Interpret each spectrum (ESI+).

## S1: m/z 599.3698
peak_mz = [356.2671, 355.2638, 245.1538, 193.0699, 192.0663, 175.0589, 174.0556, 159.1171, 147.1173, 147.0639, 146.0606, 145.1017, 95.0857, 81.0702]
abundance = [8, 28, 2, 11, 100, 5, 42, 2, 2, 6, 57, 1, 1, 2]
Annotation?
Likely formula C34H47NO7 ([M+NH4]+, ion C34H51N2O7+). Likely class: Steroids and steroid derivatives. It comes off at 5.0 min.
Chance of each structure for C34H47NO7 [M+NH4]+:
  0.15 CC(CCC(=O)O)C1CCC2C3C(O)CC4CC(OC(=O)CC5C(=O)Nc6ccccc65)CCC4(C)C3CC(O)C12C (in silico)
  0.85 not listed
Annotated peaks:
  146.0606 C9H8NO+
  174.0556 C10H8NO2+
  192.0663 C10H10NO3+
  355.2638 C24H35O2+

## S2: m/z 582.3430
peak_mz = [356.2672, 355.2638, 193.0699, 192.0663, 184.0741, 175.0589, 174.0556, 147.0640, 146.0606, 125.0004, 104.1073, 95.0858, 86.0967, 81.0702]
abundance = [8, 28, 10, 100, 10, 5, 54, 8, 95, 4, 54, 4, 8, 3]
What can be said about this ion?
Likely formula C34H47NO7 ([M+H]+, ion C34H48NO7+). It comes off at 5.0 min.
Chance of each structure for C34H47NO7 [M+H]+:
  0.19 CC(CCC(=O)O)C1CCC2C3C(O)CC4CC(OC(=O)CC5C(=O)Nc6ccccc65)CCC4(C)C3CC(O)C12C (in silico)
  0.81 not listed
Annotated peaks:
  86.0967 C5H12N+
  104.1073 C5H14NO+
  146.0606 C9H8NO+
  174.0556 C10H8NO2+
  184.0741 C9H12O4+•
  192.0663 C10H10NO3+
  355.2638 C24H35O2+

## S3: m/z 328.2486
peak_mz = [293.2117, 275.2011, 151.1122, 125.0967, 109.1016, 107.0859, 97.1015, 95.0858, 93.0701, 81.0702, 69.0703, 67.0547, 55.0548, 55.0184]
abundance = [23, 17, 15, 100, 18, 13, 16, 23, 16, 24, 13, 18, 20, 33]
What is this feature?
Ion formula C18H34NO4+; adduct and structure open. Likely class: Fatty Acyls. It comes off at 5.0 min.
Annotated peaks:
  55.0184 C3H3O+
  55.0548 C4H7+
  67.0547 C5H7+
  69.0703 C5H9+
  81.0702 C6H9+
  93.0701 C7H9+
  95.0858 C7H11+
  97.1015 C7H13+
  107.0859 C8H11+
  109.1016 C8H13+
  125.0967 C8H13O+
  151.1122 C10H15O+
  275.2011 C18H27O2+
  293.2117 C18H29O3+

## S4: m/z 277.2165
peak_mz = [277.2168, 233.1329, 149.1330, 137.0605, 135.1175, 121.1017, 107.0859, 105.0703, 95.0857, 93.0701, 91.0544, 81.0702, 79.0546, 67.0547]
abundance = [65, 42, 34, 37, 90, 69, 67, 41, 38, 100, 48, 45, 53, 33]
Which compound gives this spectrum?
Ion formula C18H29O2+; adduct and structure open. It comes off at 5.0 min.
Annotated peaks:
  67.0547 C5H7+
  79.0546 C6H7+
  81.0702 C6H9+
  91.0544 C7H7+
  93.0701 C7H9+
  95.0857 C7H11+
  105.0703 C8H9+
  107.0859 C8H11+
  121.1017 C9H13+
  135.1175 C10H15+
  137.0605 C8H9O2+
  149.1330 C11H17+
  277.2168 precursor

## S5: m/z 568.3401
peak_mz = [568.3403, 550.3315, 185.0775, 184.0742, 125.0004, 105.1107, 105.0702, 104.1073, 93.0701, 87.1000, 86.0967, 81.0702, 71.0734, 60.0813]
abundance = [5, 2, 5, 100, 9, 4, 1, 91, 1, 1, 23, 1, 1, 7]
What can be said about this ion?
[M+H]+ of LPC 22:6, C30H50NO7P (rule-based lipid annotation). Double-bond position and branching are not determined. It comes off at 5.0 min.
Annotated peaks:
  60.0813 C3H10N+
  86.0967 C5H12N+
  104.1073 C5H14NO+
  125.0004 C2H6O4P+
  184.0742 C5H15NO4P+
  568.3403 precursor

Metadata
Organism: Mus musculus
Mass spectrometer: Q-Exactive
Preparation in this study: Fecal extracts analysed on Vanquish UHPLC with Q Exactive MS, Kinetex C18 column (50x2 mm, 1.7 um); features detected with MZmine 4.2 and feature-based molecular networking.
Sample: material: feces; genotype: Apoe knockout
Project: ApoEKO IHC mousegut
Repository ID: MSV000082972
